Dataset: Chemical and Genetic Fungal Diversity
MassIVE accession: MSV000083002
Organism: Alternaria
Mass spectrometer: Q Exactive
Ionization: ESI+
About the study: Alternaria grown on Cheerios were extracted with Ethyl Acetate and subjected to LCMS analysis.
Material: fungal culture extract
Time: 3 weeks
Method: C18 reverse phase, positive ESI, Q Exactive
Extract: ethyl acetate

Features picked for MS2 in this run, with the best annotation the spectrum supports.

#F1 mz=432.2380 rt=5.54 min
DOMINANT	119.0856 [C9H11+]
INTERMEDIATE	107.0856 [C8H11+] 120.0656 [C4H10NO3+] 135.0805 [C9H11O+] 267.1743 [C19H23O+] 285.1849 [C19H25O2+] 414.2275 [C24H32NO5+ (H2O lost)]
MINOR	69.0336 [C4H5O+] 74.0601 [C3H8NO+] 81.0699 102.0550 [C4H8NO2+] 120.0888 129.0547 [C6H9O3+] 133.0650 [C9H9O+] 161.1325 [C12H17+] 225.1638 249.1644 [C19H21+] 269.1904 [C19H25O+] 313.1801 [C20H25O3+] 368.2222 413.2926 432.2381 [precursor]
Annotation: Best ion formula, uncertain: C24H34NO6+.

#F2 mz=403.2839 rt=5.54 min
DOMINANT	81.0699 93.0699 95.0856 [C7H11+] 107.0856 [C8H11+] 109.1012 [C8H13+] 121.1012 [C9H13+] 135.1169 [C10H15+] 367.2630 [C25H35O2+ (2 H2O lost)] 385.2738 [C25H37O3+ (H2O lost)] 403.2843 [precursor]
INTERMEDIATE	105.0700 [C8H9+] 119.0856 [C9H11+] 123.1168 133.1013 [C10H13+] 145.1012 [C11H13+] 147.1169 [C11H15+] 149.1326 [C11H17+] 151.0754 [C9H11O2+] 159.1169 [C12H15+] 161.1325 [C12H17+] 173.1325 [C13H17+] 201.1641 [C15H21+]
Annotation: Level 3: C25H38O4 | [M+H]+ | terpestacin or isomer | CC1=CCC2(C)C(=O)C(O)=C(C(C)CO)C2CC=C(C)C(O)CCC(C)=CCC1 Alternative with the same formula: CC1=CCC2(C)C(=O)C(=O)C(=C(C)CO)C2CCC(C)C(O)CCC(C)=CCC1. Belongs to Organic oxygen compounds / Organooxygen compounds.

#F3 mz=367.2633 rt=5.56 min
DOMINANT	367.2626 [precursor]
INTERMEDIATE	349.2523 [C25H33O+ (H2O lost)]
MINOR	81.0699 [C6H9+] 93.0699 [C7H9+] 95.0855 [C7H11+] 105.0699 [C8H9+] 107.0855 [C8H11+] 109.1012 [C8H13+] 119.0855 [C9H11+] 121.1011 [C9H13+] 133.1012 [C10H13+] 135.1168 [C10H15+] 145.1011 [C11H13+] 147.1168 [C11H15+] 159.1167 [C12H15+] 173.1325 [C13H17+] 185.1325 [C14H17+] 199.1481 [C15H19+] 213.1276 [C15H17O+] 213.1634 [C16H21+] 231.1378 [C15H19O2+] 339.2679 [C24H35O+ (CO lost)]
Annotation: The ion is C25H35O2+. Class: Prenol lipids. May be an in-source fragment of F2.

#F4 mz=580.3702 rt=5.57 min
DOMINANT	100.1121 [C6H14N+] 194.1176 [C11H16NO2+] 425.2756 [C21H37N4O5+] 552.3760 [C28H50N5O6+ (CO lost)] 580.3701 [precursor]
INTERMEDIATE	70.0652 [C4H8N+] 86.0964 [C5H12N+] 114.0550 [C5H8NO2+] 129.0658 [C5H9N2O2+] 197.1285 [C10H17N2O2+] 212.1282 [C11H18NO3+] 243.1340 [C11H19N2O4+] 368.2542 [C19H34N3O4+] 439.2912 [C22H39N4O5+] 453.2660 467.2861 [C23H39N4O6+]
MINOR	58.0654 [C3H8N+] 143.0816 [C6H11N2O2+] 166.1227 [C10H16NO+] 184.1333 [C10H18NO2+] 224.1646 [C13H22NO2+] 553.3796
Annotation: The ion is C29H50N5O7+. Class: Peptidomimetics.

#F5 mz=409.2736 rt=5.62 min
DOMINANT	85.0648 [C5H9O+] 267.1744 [C19H23O+] 409.2734 [precursor]
INTERMEDIATE	67.0544 [C5H7+] 113.0597 [C6H9O2+] 143.0856 [C11H11+] 249.1638 [C19H21+] 268.1779 295.2056 [C21H27O+] 297.2213 [C21H29O+] 391.2629 [C27H35O2+ (H2O lost)]
MINOR	57.0702 [C4H9+] 71.0492 [C4H7O+] 95.0492 [C6H7O+] 97.0648 [C6H9O+] 123.0805 [C8H11O+] 133.1012 [C10H13+] 145.1012 [C11H13+] 171.1167 [C13H15+] 173.0964 [C12H13O+] 209.1327 [C16H17+] 351.2315 [C24H31O2+ (C3H6O lost)]
Annotation: Best ion formula, uncertain: C27H37O3+.

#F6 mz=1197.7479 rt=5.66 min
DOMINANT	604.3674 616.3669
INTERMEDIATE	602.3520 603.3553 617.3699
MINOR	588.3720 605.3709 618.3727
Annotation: No confident match or formula.

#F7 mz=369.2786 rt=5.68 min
DOMINANT	369.2786 [precursor]
INTERMEDIATE	81.0699 [C6H9+] 93.0699 [C7H9+] 95.0855 [C7H11+] 105.0699 [C8H9+] 107.0855 [C8H11+] 109.1012 [C8H13+] 119.0856 [C9H11+] 121.1012 [C9H13+] 123.1168 [C9H15+] 133.1013 [C10H13+] 135.1169 [C10H15+] 145.1012 [C11H13+] 147.1169 [C11H15+] 149.1326 [C11H17+] 159.1168 [C12H15+] 161.1325 [C12H17+] 173.1325 [C13H17+] 201.1638 [C15H21+] 215.1791 [C16H23+] 321.2574 [C24H33+ (CH4O2 lost)] 351.2681 [C25H35O+ (H2O lost)]
Annotation: The ion is C25H37O2+.

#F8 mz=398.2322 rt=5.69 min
DOMINANT	210.1126 [C11H16NO3+] 370.2377 [C23H32NO3+ (CO lost)] 398.2325 [precursor]
INTERMEDIATE	84.0444 [C4H6NO+] 105.0700 [C8H9+] 119.0856 [C9H11+] 135.0441 [C8H7O2+] 159.1168 [C12H15+] 161.1325 [C12H17+] 166.0863 [C9H12NO2+] 173.1326 [C13H17+] 187.1482 [C14H19+] 188.0556 192.1020 [C11H14NO2+] 201.1636 [C15H21+] 227.1794 [C17H23+] 304.1544 [C17H22NO4+ (C7H10 lost)] 326.2109 [C21H28NO2+ (C3H4O2 lost)] 336.1959 [C22H26NO2+ (C2H6O2 lost)] 354.2063 [C22H28NO3+ (C2H4O lost)] 371.2413 380.2222 [C24H30NO3+ (H2O lost)]
Annotation: Ion C24H32NO4+, likely [M+H]+ of C24H31NO4; structure open.
Structure candidates for C24H31NO4 [M+H]+, most likely first: 0.10 Altercrasin E, CC=CC1C=C2C=CC3CC(C)CCC3C2(C)C(=O)C12C(=O)NC(C(C)O)C2=O; 0.10 CC=CC=CC1C=CC2CC(C)C=CC2C1(C)C(O)=C1C(=O)NC(C(C)O)C1=O (in silico); 0.80 something else

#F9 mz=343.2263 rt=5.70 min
DOMINANT	109.1013 [C8H13+] 323.6783
INTERMEDIATE	67.0544 [C5H7+] 95.0492 [C6H7O+] 107.0855 [C8H11+] 123.0441 [C7H7O2+] 145.1013 [C11H13+] 147.1169 [C11H15+] 155.0701 [C8H11O3+] 187.1483 [C14H19+] 189.1639 [C14H21+] 343.2263 [precursor]
MINOR	81.0700 [C6H9+] 119.0856 [C9H11+] 133.1011 [C10H13+] 235.1327 [C14H19O3+] 261.1485 [C16H21O3+ (C6H10 lost)] 283.2049 [C20H27O+ (C2H4O2 lost)] 287.1641 [C18H23O3+ (C4H8 lost)] 293.1899 [C21H25O+ (CH6O2 lost)] 311.2007 [C21H27O2+ (CH4O lost)] 325.2168 [C22H29O2+ (H2O lost)]
Annotation: The ion is C22H31O3+.

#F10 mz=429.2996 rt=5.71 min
DOMINANT	269.1901 [C19H25O+] 411.2892 [C27H39O3+ (H2O lost)] 429.2997 [precursor]
INTERMEDIATE	85.0648 [C5H9O+] 113.0597 [C6H9O2+] 161.1324 [C12H17+] 214.1075 231.1745 [C16H23O+] 251.1797 [C19H23+] 267.1744 [C19H23O+] 270.1935 281.2259 [C21H29+] 297.2211 [C21H29O+] 299.2367 [C21H31O+] 331.6641 353.2473 [C24H33O2+ (C3H8O2 lost)] 393.2786 [C27H37O2+ (2 H2O lost)] 412.2896
MINOR	67.0544 [C5H7+] 95.0492 [C6H7O+] 211.1482 [C16H19+] 394.2798
Annotation: The ion is C27H41O4+. Class: Steroids and steroid derivatives.

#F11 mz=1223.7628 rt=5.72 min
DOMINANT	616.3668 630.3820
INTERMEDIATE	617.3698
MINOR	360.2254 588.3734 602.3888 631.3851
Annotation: Unassigned.

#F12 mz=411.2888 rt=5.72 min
DOMINANT	85.0648 [C5H9O+] 269.1902 [C19H25O+]
INTERMEDIATE	67.0544 [C5H7+] 113.0598 [C6H9O2+] 251.1795 [C19H23+] 270.1936 297.2212 [C21H29O+] 393.2789 [C27H37O2+ (H2O lost)] 411.2887 [precursor]
MINOR	57.0702 71.0493 [C4H7O+] 95.0492 [C6H7O+] 123.0805 145.1013 [C11H13+] 147.1167 159.1170 [C12H15+] 173.1326 [C13H17+] 199.1483 [C15H19+] 211.1482 [C16H19+] 281.2263 [C21H29+] 299.2370 [C21H31O+] 353.2474 [C24H33O2+ (C3H6O lost)]
Annotation: The ion is C27H39O3+. Class: Steroids and steroid derivatives.

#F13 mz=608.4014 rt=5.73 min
DOMINANT	194.1177 [C11H16NO2+] 453.3071 [C23H41N4O5+] 481.3020 [C24H41N4O6+]
INTERMEDIATE	58.0654 [C3H8N+] 86.0600 [C4H8NO+] 100.1121 [C6H14N+] 114.0550 [C5H8NO2+] 157.0972 [C7H13N2O2+] 175.1078 [C7H15N2O3+] 212.1282 [C11H18NO3+] 213.1598 [C11H21N2O2+] 271.1654 [C13H23N2O4+] 340.2229 [C17H30N3O4+] 368.2549 [C19H34N3O4+] 608.4020 [precursor]
MINOR	70.0652 [C4H8N+] 166.1227 [C10H16NO+] 182.1177 [C10H16NO2+] 186.1126 [C9H16NO3+] 224.1646 [C13H22NO2+] 255.1704 [C13H23N2O3+] 283.1653 [C14H23N2O4+]
Annotation: The ion is C31H54N5O7+. Class: Peptidomimetics.

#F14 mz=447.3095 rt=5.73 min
DOMINANT	85.0648 [C5H9O+] 113.0598 [C6H9O2+] 269.1901 [C19H25O+] 429.2997 [C27H41O4+ (H2O lost)] 447.3103 [precursor]
INTERMEDIATE	67.0544 [C5H7+] 95.0492 [C6H7O+] 143.1069 [C8H15O2+] 251.1794 267.1746 270.1937 281.2263 [C21H29+] 299.2369 [C21H31O+] 353.2476 [C24H33O2+ (C3H10O3 lost)] 371.2578 [C24H35O3+ (C3H8O2 lost)] 393.2788 [C27H37O2+ (3 H2O lost)] 411.2891 [C27H39O3+ (2 H2O lost)] 430.3032
MINOR	283.2059 [C20H27O+] 297.2213 [C21H29O+] 410.2771 412.2921
Annotation: The ion is C27H43O5+. Class: Steroids and steroid derivatives.

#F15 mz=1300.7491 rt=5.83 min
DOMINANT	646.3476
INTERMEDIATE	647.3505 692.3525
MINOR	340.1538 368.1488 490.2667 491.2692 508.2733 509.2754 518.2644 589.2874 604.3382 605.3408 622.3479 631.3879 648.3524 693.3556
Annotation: Not annotated.

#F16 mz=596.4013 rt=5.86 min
DOMINANT	175.1078 [C7H15N2O3+] 182.1176 [C10H16NO2+]
INTERMEDIATE	58.0654 [C3H8N+] 100.1121 [C6H14N+] 114.0550 [C5H8NO2+] 157.0971 [C7H13N2O2+] 295.2015 [C16H27N2O3+] 469.3018 [C23H41N4O6+] 596.4015 [precursor]
MINOR	86.0600 [C4H8NO+] 181.1335 183.1218 194.1177 213.1598 [C11H21N2O2+] 224.1645 241.1910 271.1653 [C13H23N2O4+] 302.2073 [C14H28N3O4+] 328.2227 [C16H30N3O4+] 356.2173 441.3061 470.3051
Annotation: The ion is C30H54N5O7+. Class: Peptidomimetics.

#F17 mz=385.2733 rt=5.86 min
DOMINANT	81.0699 [C6H9+] 93.0699 [C7H9+] 95.0855 [C7H11+] 107.0856 [C8H11+] 109.1012 [C8H13+] 119.0856 [C9H11+] 121.1012 [C9H13+] 135.1169 [C10H15+] 149.1325 [C11H17+] 367.2630 [C25H35O2+ (H2O lost)] 385.2738 [precursor]
INTERMEDIATE	105.0700 [C8H9+] 123.1168 [C9H15+] 133.1013 [C10H13+] 145.1012 [C11H13+] 147.1169 [C11H15+] 159.1169 [C12H15+] 161.1325 [C12H17+] 163.1481 [C12H19+] 185.1326 [C14H17+] 215.1794 [C16H23+] 231.1381 [C15H19O2+]
Annotation: terpestacin, C25H38O4, [M+H-H2O]+, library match (level 2). SMILES C1=C(C)CCC=C(C)CCC(O)C(C)=CCC2C(C(C)CO)=C(O)C(=O)C2(C)C1. Belongs to Organic oxygen compounds > Organooxygen compounds.

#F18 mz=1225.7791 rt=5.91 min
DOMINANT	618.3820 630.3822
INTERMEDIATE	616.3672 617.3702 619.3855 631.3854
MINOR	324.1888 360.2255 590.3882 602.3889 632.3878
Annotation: Unassigned.

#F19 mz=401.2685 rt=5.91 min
DOMINANT	83.0492 [C5H7O+] 401.2687 [precursor]
INTERMEDIATE	55.0546 [C4H7+] 81.0700 [C6H9+] 95.0856 [C7H11+] 107.0856 [C8H11+] 109.0649 [C7H9O+] 121.1012 [C9H13+] 133.1013 [C10H13+] 135.1169 [C10H15+] 147.1170 [C11H15+] 165.1275 [C11H17O+] 383.2584 [C25H35O3+ (H2O lost)]
MINOR	93.0699 [C7H9+] 105.0700 [C8H9+] 109.1013 [C8H13+] 111.0805 [C7H11O+] 119.0856 [C9H11+] 159.1168 [C12H15+] 231.1384 [C15H19O2+] 285.1853 [C19H25O2+] 365.2473 [C25H33O2+ (2 H2O lost)]
Annotation: The ion is C25H37O4+.

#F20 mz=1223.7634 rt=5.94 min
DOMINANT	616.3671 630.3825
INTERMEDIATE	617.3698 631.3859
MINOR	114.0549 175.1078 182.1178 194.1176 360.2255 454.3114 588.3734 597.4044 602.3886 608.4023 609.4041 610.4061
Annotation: Unassigned.

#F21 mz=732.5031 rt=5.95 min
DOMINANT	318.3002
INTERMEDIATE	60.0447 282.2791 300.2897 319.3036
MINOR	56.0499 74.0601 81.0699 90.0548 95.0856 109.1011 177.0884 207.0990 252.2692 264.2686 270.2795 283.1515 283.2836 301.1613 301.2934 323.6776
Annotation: Unknown.

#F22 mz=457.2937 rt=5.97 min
DOMINANT	119.0857 [C9H11+]
INTERMEDIATE	69.0700 [C5H9+] 71.0857 [C5H11+] 81.0699 [C6H9+] 83.0855 [C6H11+] 93.0700 [C7H9+] 95.0856 [C7H11+] 107.0856 [C8H11+] 109.1012 [C8H13+] 121.1012 [C9H13+] 135.0807 [C9H11O+] 137.1326 [C10H17+] 189.0908 [C12H13O2+] 241.1228 [C16H17O2+] 421.2744 [C28H37O3+ (2 H2O lost)] 439.2870 457.2960 [precursor]
MINOR	123.1170 [C9H15+] 135.1170 [C10H15+] 163.1478 [C12H19+] 177.0893 440.2875
Annotation: The ion is C28H41O5+.

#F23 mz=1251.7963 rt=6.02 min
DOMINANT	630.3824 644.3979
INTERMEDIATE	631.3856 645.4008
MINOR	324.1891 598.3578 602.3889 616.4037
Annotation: No annotation.

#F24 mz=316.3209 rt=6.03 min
DOMINANT	316.3210 [precursor]
INTERMEDIATE	106.0864
MINOR	57.0702 [C4H9+] 60.0447 70.0653 71.0857 [C5H11+] 72.0445 85.1013 [C6H13+] 88.0758 102.0914 149.0596 150.0634 298.3106
Annotation: The ion is C19H42NO2+.

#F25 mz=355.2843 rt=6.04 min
DOMINANT	67.0544 [C5H7+] 81.0700 [C6H9+] 95.0856 [C7H11+] 109.1013 [C8H13+] 245.2265 [C18H29+] 263.2372 [C18H31O+ (C3H8O3 lost)] 337.2740 [C21H37O3+ (H2O lost)]
INTERMEDIATE	69.0700 [C5H9+] 83.0856 [C6H11+] 93.0700 [C7H9+] 97.1013 [C7H13+] 107.0856 [C8H11+] 121.1013 [C9H13+] 123.1169 [C9H15+] 133.1014 [C10H13+] 135.1170 [C10H15+] 137.1326 [C10H17+] 147.1170 [C11H15+] 149.1326 [C11H17+] 161.1326 [C12H17+] 163.1482 [C12H19+] 175.1483 [C13H19+]
Annotation: The ion is C21H39O4+.
